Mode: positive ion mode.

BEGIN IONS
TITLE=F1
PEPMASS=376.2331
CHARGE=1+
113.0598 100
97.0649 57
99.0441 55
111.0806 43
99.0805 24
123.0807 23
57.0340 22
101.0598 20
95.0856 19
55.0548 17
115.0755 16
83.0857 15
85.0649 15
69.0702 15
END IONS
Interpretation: Ion C18H34NO7+, likely [M+NH4]+ of C18H30O7; structure open. RT = 242 s.
Peak assignments: 115.0755 C6H11O2+ | 113.0598 C6H9O2+ | 111.0806 C7H11O+ | 101.0598 C5H9O2+ | 99.0805 C6H11O+ | 99.0441 C5H7O2+ | 97.0649 C6H9O+ | 95.0856 C7H11+ | 85.0649 C5H9O+ | 83.0857 C6H11+ | 69.0702 C5H9+ | 57.0340 C3H5O+ | 55.0548 C4H7+

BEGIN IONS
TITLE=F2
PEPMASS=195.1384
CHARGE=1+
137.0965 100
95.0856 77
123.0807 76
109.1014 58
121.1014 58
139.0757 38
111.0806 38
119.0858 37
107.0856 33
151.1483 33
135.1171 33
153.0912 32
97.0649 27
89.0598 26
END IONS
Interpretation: Ion C12H19O2+, likely [M+H]+ of C12H18O2; structure open. RT = 243 s.
Peak assignments: 153.0912 C9H13O2+ | 151.1483 C11H19+ | 139.0757 C8H11O2+ | 135.1171 C10H15+ | 119.0858 C9H11+ | 111.0806 C7H11O+ | 109.1014 C8H13+ | 107.0856 C8H11+ | 97.0649 C6H9O+ | 95.0856 C7H11+

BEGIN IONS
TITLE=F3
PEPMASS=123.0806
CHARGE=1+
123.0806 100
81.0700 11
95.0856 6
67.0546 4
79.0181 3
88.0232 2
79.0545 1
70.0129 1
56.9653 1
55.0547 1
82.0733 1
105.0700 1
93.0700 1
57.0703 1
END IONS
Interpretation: Ion formula C8H11O+; adduct and structure open. RT = 256 s.
Peak assignments: 105.0700 C8H9+ | 95.0856 C7H11+ | 93.0700 C7H9+ | 81.0700 C6H9+ | 79.0545 C6H7+ | 79.0181 C5H3O+ | 67.0546 C5H7+ | 57.0703 C4H9+ | 55.0547 C4H7+

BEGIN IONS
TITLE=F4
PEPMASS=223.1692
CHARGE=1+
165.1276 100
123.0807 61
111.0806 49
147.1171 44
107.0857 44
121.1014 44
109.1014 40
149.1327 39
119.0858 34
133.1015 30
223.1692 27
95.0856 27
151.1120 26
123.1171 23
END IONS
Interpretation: Ion formula C14H23O2+; adduct and structure open. RT = 241 s.
Peak assignments: 223.1692 C14H23O2+ (precursor) | 165.1276 C11H17O+ | 151.1120 C10H15O+ | 149.1327 C11H17+ | 147.1171 C11H15+ | 133.1015 C10H13+ | 123.1171 C9H15+ | 119.0858 C9H11+ | 111.0806 C7H11O+ | 109.1014 C8H13+ | 107.0857 C8H11+ | 95.0856 C7H11+

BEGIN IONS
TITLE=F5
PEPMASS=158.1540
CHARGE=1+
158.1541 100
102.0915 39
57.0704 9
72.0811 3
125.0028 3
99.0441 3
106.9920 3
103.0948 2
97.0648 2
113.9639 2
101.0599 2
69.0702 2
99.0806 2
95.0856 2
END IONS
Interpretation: Ion formula C9H20NO+; adduct and structure open. RT = 246 s.
Peak assignments: 158.1541 C9H20NO+ (precursor) | 102.0915 C5H12NO+ | 99.0806 C6H11O+ | 95.0856 C7H11+ | 72.0811 C4H10N+ | 69.0702 C5H9+ | 57.0704 C4H9+

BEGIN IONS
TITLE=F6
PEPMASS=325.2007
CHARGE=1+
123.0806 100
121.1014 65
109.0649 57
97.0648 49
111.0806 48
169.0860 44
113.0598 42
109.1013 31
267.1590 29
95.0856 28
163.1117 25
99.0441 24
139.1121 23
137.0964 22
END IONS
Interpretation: Ion formula C18H29O5+; adduct and structure open. RT = 256 s.
Peak assignments: 267.1590 C15H23O4+ | 169.0860 C9H13O3+ | 163.1117 C11H15O+ | 139.1121 C9H15O+ | 113.0598 C6H9O2+ | 111.0806 C7H11O+ | 109.1013 C8H13+ | 109.0649 C7H9O+ | 99.0441 C5H7O2+ | 97.0648 C6H9O+ | 95.0856 C7H11+

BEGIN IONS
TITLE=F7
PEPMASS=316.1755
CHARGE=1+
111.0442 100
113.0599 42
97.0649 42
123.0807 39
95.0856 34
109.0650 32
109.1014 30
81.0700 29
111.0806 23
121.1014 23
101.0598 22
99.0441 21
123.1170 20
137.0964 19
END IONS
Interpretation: Ion formula C15H26NO6+; adduct and structure open. RT = 248 s.
Peak assignments: 123.1170 C9H15+ | 113.0599 C6H9O2+ | 111.0806 C7H11O+ | 111.0442 C6H7O2+ | 109.1014 C8H13+ | 109.0650 C7H9O+ | 101.0598 C5H9O2+ | 99.0441 C5H7O2+ | 97.0649 C6H9O+ | 95.0856 C7H11+ | 81.0700 C6H9+

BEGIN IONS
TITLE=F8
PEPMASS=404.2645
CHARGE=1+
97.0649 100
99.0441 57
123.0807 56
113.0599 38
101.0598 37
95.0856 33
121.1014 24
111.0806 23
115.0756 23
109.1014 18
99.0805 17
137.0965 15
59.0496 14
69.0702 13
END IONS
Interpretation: Ion C20H38NO7+, likely [M+NH4]+ of C20H34O7; structure open. RT = 250 s.
Peak assignments: 115.0756 C6H11O2+ | 113.0599 C6H9O2+ | 111.0806 C7H11O+ | 109.1014 C8H13+ | 101.0598 C5H9O2+ | 99.0805 C6H11O+ | 99.0441 C5H7O2+ | 97.0649 C6H9O+ | 95.0856 C7H11+ | 69.0702 C5H9+ | 59.0496 C3H7O+

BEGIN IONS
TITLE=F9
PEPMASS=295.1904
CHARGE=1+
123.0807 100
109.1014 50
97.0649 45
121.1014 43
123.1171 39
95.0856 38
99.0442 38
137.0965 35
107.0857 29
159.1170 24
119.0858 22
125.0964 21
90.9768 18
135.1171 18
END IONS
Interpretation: Ion formula C17H27O4+; adduct and structure open. RT = 263 s.
Peak assignments: 159.1170 C12H15+ | 135.1171 C10H15+ | 123.1171 C9H15+ | 119.0858 C9H11+ | 109.1014 C8H13+ | 107.0857 C8H11+ | 99.0442 C5H7O2+ | 97.0649 C6H9O+ | 95.0856 C7H11+

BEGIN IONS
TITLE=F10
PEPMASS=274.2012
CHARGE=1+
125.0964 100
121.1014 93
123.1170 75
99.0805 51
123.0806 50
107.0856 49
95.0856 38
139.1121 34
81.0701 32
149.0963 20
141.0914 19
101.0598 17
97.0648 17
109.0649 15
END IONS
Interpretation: Ion formula C14H28NO4+; adduct and structure open. RT = 260 s.
Peak assignments: 149.0963 C10H13O+ | 141.0914 C8H13O2+ | 139.1121 C9H15O+ | 123.1170 C9H15+ | 109.0649 C7H9O+ | 107.0856 C8H11+ | 101.0598 C5H9O2+ | 99.0805 C6H11O+ | 97.0648 C6H9O+ | 95.0856 C7H11+ | 81.0701 C6H9+

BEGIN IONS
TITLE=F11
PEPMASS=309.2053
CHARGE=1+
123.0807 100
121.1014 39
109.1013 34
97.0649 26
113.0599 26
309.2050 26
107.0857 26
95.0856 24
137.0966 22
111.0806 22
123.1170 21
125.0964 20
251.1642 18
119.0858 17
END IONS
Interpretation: Ion formula C18H29O4+; adduct and structure open. RT = 259 s.
Peak assignments: 309.2050 C18H29O4+ (precursor) | 251.1642 C15H23O3+ | 123.1170 C9H15+ | 119.0858 C9H11+ | 113.0599 C6H9O2+ | 111.0806 C7H11O+ | 109.1013 C8H13+ | 107.0857 C8H11+ | 97.0649 C6H9O+ | 95.0856 C7H11+

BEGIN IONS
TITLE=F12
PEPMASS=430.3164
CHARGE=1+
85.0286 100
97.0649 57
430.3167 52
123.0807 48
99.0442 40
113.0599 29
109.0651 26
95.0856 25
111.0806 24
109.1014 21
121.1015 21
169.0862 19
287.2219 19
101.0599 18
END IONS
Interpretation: Lipid: CAR 16:1;O2 (C23H43NO6, [M+H]+). Only the carbons, unsaturation and extra oxygens of the chain are known. RT = 250 s.
Peak assignments: 430.3167 C23H44NO6+ (precursor) | 287.2219 C16H31O4+ | 169.0862 C9H13O3+ | 113.0599 C6H9O2+ | 111.0806 C7H11O+ | 109.1014 C8H13+ | 109.0651 C7H9O+ | 101.0599 C5H9O2+ | 99.0442 C5H7O2+ | 97.0649 C6H9O+ | 95.0856 C7H11+ | 85.0286 C4H5O2+

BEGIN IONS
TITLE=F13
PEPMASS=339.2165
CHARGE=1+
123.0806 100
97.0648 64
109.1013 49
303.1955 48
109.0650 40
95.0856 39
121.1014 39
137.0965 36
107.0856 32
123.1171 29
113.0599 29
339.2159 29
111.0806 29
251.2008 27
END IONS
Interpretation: The ion is best explained as C19H31O5+. RT = 256 s.
Peak assignments: 339.2159 C19H31O5+ (precursor) | 303.1955 C19H27O3+ | 251.2008 C16H27O2+ | 123.1171 C9H15+ | 113.0599 C6H9O2+ | 111.0806 C7H11O+ | 109.1013 C8H13+ | 109.0650 C7H9O+ | 107.0856 C8H11+ | 97.0648 C6H9O+ | 95.0856 C7H11+

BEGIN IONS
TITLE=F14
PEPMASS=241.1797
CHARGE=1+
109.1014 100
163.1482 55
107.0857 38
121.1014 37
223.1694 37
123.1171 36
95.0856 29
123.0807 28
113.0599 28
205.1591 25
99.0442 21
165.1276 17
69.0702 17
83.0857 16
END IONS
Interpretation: Ion C14H25O3+, likely [M+H]+ of C14H24O3; structure open. RT = 250 s.
Peak assignments: 223.1694 C14H23O2+ | 205.1591 C14H21O+ | 165.1276 C11H17O+ | 163.1482 C12H19+ | 123.1171 C9H15+ | 113.0599 C6H9O2+ | 109.1014 C8H13+ | 107.0857 C8H11+ | 99.0442 C5H7O2+ | 95.0856 C7H11+ | 83.0857 C6H11+ | 69.0702 C5H9+

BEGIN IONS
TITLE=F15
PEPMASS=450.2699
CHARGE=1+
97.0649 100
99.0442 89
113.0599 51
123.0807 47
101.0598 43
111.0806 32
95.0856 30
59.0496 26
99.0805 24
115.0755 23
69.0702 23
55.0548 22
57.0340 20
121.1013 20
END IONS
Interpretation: Ion C21H40NO9+, likely [M+NH4]+ of C21H36O9; structure open. RT = 258 s.
Peak assignments: 115.0755 C6H11O2+ | 113.0599 C6H9O2+ | 111.0806 C7H11O+ | 101.0598 C5H9O2+ | 99.0805 C6H11O+ | 99.0442 C5H7O2+ | 97.0649 C6H9O+ | 95.0856 C7H11+ | 69.0702 C5H9+ | 59.0496 C3H7O+ | 57.0340 C3H5O+ | 55.0548 C4H7+

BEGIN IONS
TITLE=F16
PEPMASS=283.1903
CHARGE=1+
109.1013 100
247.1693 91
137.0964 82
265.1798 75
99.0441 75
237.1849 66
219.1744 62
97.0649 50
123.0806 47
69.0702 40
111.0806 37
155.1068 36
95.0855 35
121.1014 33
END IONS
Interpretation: Ion formula C16H27O4+; adduct and structure open. RT = 256 s.
Peak assignments: 265.1798 C16H25O3+ | 247.1693 C16H23O2+ | 237.1849 C15H25O2+ | 219.1744 C15H23O+ | 155.1068 C9H15O2+ | 111.0806 C7H11O+ | 109.1013 C8H13+ | 99.0441 C5H7O2+ | 97.0649 C6H9O+ | 95.0855 C7H11+ | 69.0702 C5H9+

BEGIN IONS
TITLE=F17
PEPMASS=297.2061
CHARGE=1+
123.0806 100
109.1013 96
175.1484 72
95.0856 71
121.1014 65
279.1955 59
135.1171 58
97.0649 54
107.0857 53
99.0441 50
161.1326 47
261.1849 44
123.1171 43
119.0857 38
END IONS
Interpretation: Ion formula C17H29O4+; adduct and structure open. RT = 257 s.
Peak assignments: 279.1955 C17H27O3+ | 261.1849 C17H25O2+ | 175.1484 C13H19+ | 161.1326 C12H17+ | 135.1171 C10H15+ | 123.1171 C9H15+ | 119.0857 C9H11+ | 109.1013 C8H13+ | 107.0857 C8H11+ | 99.0441 C5H7O2+ | 97.0649 C6H9O+ | 95.0856 C7H11+

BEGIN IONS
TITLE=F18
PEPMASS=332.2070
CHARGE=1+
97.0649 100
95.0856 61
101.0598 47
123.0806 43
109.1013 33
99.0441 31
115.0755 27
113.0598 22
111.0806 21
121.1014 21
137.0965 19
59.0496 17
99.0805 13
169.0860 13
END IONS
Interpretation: Ion formula C16H30NO6+; adduct and structure open. RT = 246 s.
Peak assignments: 169.0860 C9H13O3+ | 115.0755 C6H11O2+ | 113.0598 C6H9O2+ | 111.0806 C7H11O+ | 109.1013 C8H13+ | 101.0598 C5H9O2+ | 99.0805 C6H11O+ | 99.0441 C5H7O2+ | 97.0649 C6H9O+ | 95.0856 C7H11+ | 59.0496 C3H7O+

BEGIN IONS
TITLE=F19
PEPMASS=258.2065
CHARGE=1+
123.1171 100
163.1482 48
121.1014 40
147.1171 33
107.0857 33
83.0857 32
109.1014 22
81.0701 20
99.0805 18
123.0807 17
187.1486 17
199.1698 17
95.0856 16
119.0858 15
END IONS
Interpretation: Ion formula C14H28NO3+; adduct and structure open. RT = 245 s.
Peak assignments: 199.1698 C12H23O2+ | 187.1486 C14H19+ | 163.1482 C12H19+ | 147.1171 C11H15+ | 123.1171 C9H15+ | 119.0858 C9H11+ | 109.1014 C8H13+ | 107.0857 C8H11+ | 99.0805 C6H11O+ | 95.0856 C7H11+ | 83.0857 C6H11+ | 81.0701 C6H9+

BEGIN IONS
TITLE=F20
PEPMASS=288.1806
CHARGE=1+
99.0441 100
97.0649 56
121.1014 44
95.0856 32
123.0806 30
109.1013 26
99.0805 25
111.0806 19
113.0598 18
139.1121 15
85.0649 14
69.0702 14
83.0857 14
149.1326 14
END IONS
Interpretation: Ion formula probably C14H26NO5+. RT = 256 s.
Peak assignments: 149.1326 C11H17+ | 139.1121 C9H15O+ | 113.0598 C6H9O2+ | 111.0806 C7H11O+ | 109.1013 C8H13+ | 99.0805 C6H11O+ | 99.0441 C5H7O2+ | 97.0649 C6H9O+ | 95.0856 C7H11+ | 85.0649 C5H9O+ | 83.0857 C6H11+ | 69.0702 C5H9+

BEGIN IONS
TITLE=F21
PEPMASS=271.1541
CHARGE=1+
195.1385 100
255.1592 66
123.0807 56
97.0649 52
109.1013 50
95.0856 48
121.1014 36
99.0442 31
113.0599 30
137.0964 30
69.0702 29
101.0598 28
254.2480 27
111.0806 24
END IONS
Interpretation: Ion formula C14H23O5+; adduct and structure open. RT = 257 s.
Peak assignments: 195.1385 C12H19O2+ | 113.0599 C6H9O2+ | 111.0806 C7H11O+ | 109.1013 C8H13+ | 101.0598 C5H9O2+ | 99.0442 C5H7O2+ | 97.0649 C6H9O+ | 95.0856 C7H11+ | 69.0702 C5H9+

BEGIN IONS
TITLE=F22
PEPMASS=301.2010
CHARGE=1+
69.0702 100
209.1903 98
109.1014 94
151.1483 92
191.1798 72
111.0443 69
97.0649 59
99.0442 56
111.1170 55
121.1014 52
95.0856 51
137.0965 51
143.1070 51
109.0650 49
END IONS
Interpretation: Ion formula C16H29O5+; adduct and structure open. RT = 244 s.
Peak assignments: 209.1903 C14H25O+ | 191.1798 C14H23+ | 151.1483 C11H19+ | 143.1070 C8H15O2+ | 111.1170 C8H15+ | 111.0443 C6H7O2+ | 109.1014 C8H13+ | 109.0650 C7H9O+ | 99.0442 C5H7O2+ | 97.0649 C6H9O+ | 95.0856 C7H11+ | 69.0702 C5H9+

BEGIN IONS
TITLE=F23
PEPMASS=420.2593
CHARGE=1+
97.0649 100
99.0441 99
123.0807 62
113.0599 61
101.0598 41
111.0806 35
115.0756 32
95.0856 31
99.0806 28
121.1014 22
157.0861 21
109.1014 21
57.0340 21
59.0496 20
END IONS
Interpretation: Ion C20H38NO8+, likely [M+NH4]+ of C20H34O8; structure open. RT = 252 s.
Peak assignments: 157.0861 C8H13O3+ | 115.0756 C6H11O2+ | 113.0599 C6H9O2+ | 111.0806 C7H11O+ | 109.1014 C8H13+ | 101.0598 C5H9O2+ | 99.0806 C6H11O+ | 99.0441 C5H7O2+ | 97.0649 C6H9O+ | 95.0856 C7H11+ | 59.0496 C3H7O+ | 57.0340 C3H5O+

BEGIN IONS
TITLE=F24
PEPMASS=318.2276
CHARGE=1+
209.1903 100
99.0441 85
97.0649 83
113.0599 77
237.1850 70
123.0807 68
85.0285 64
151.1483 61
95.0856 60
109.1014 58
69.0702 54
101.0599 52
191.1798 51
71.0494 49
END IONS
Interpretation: Ion formula C16H32NO5+; adduct and structure open. RT = 246 s.
Peak assignments: 237.1850 C15H25O2+ | 209.1903 C14H25O+ | 191.1798 C14H23+ | 151.1483 C11H19+ | 113.0599 C6H9O2+ | 109.1014 C8H13+ | 101.0599 C5H9O2+ | 99.0441 C5H7O2+ | 97.0649 C6H9O+ | 95.0856 C7H11+ | 85.0285 C4H5O2+ | 71.0494 C4H7O+ | 69.0702 C5H9+

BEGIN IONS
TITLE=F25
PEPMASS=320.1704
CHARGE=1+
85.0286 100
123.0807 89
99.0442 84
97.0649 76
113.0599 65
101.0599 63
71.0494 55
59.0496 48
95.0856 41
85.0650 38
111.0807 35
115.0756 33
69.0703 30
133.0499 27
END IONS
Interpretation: Ion C14H26NO7+, likely [M+NH4]+ of C14H22O7; structure open. RT = 249 s.
Peak assignments: 133.0499 C5H9O4+ | 115.0756 C6H11O2+ | 113.0599 C6H9O2+ | 111.0807 C7H11O+ | 101.0599 C5H9O2+ | 99.0442 C5H7O2+ | 97.0649 C6H9O+ | 95.0856 C7H11+ | 85.0650 C5H9O+ | 85.0286 C4H5O2+ | 71.0494 C4H7O+ | 69.0703 C5H9+ | 59.0496 C3H7O+

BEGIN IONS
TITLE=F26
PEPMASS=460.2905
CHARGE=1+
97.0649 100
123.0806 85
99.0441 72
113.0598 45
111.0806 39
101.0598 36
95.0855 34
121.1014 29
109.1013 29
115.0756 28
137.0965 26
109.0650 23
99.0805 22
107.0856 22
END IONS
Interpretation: Ion formula probably C23H42NO8+. RT = 262 s.
Peak assignments: 115.0756 C6H11O2+ | 113.0598 C6H9O2+ | 111.0806 C7H11O+ | 109.1013 C8H13+ | 109.0650 C7H9O+ | 107.0856 C8H11+ | 101.0598 C5H9O2+ | 99.0805 C6H11O+ | 99.0441 C5H7O2+ | 97.0649 C6H9O+ | 95.0855 C7H11+

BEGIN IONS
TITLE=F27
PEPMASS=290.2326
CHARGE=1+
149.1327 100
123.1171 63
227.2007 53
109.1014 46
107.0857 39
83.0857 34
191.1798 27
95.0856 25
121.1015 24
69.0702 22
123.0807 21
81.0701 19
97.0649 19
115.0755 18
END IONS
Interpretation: Ion C15H32NO4+, likely [M+NH4]+ of C15H28O4; structure open. RT = 250 s.
Peak assignments: 227.2007 C14H27O2+ | 191.1798 C14H23+ | 149.1327 C11H17+ | 123.1171 C9H15+ | 115.0755 C6H11O2+ | 109.1014 C8H13+ | 107.0857 C8H11+ | 97.0649 C6H9O+ | 95.0856 C7H11+ | 83.0857 C6H11+ | 81.0701 C6H9+ | 69.0702 C5H9+

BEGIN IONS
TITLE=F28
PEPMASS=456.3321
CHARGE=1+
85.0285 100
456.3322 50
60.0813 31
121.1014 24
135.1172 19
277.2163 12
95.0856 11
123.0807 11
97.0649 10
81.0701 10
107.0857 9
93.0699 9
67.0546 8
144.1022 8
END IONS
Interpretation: Fragments are those of a acylcarnitine. Mass fits CAR 18:2;O2, C25H45NO6, as [M+H]+. RT = 260 s.
Peak assignments: 456.3322 C25H46NO6+ (precursor) | 277.2163 C18H29O2+ | 144.1022 C7H14NO2+ | 135.1172 C10H15+ | 107.0857 C8H11+ | 97.0649 C6H9O+ | 95.0856 C7H11+ | 93.0699 C7H9+ | 85.0285 C4H5O2+ | 81.0701 C6H9+ | 67.0546 C5H7+ | 60.0813 C3H10N+

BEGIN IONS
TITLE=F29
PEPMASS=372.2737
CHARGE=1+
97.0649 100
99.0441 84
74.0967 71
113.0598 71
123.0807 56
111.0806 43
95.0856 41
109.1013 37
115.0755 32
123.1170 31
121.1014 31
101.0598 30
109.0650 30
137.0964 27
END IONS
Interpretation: Ion formula C20H38NO5+; adduct and structure open. RT = 256 s.
Peak assignments: 123.1170 C9H15+ | 115.0755 C6H11O2+ | 113.0598 C6H9O2+ | 111.0806 C7H11O+ | 109.1013 C8H13+ | 109.0650 C7H9O+ | 101.0598 C5H9O2+ | 99.0441 C5H7O2+ | 97.0649 C6H9O+ | 95.0856 C7H11+

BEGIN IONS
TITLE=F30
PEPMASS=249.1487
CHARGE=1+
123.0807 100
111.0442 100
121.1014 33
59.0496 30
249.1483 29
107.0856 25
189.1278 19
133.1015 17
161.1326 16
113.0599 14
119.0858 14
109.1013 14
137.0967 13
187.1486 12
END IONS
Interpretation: Ion formula C15H21O3+; adduct and structure open. RT = 246 s.
Peak assignments: 249.1483 C15H21O3+ (precursor) | 189.1278 C13H17O+ | 187.1486 C14H19+ | 161.1326 C12H17+ | 133.1015 C10H13+ | 119.0858 C9H11+ | 113.0599 C6H9O2+ | 111.0442 C6H7O2+ | 109.1013 C8H13+ | 107.0856 C8H11+ | 59.0496 C3H7O+

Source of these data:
Species: Mus musculus
Instrument: Q Exactive
Treatment: mono-colonized with Prevotella copri
Material: feces
Title: Mono-Colonized GF Reporter Mice
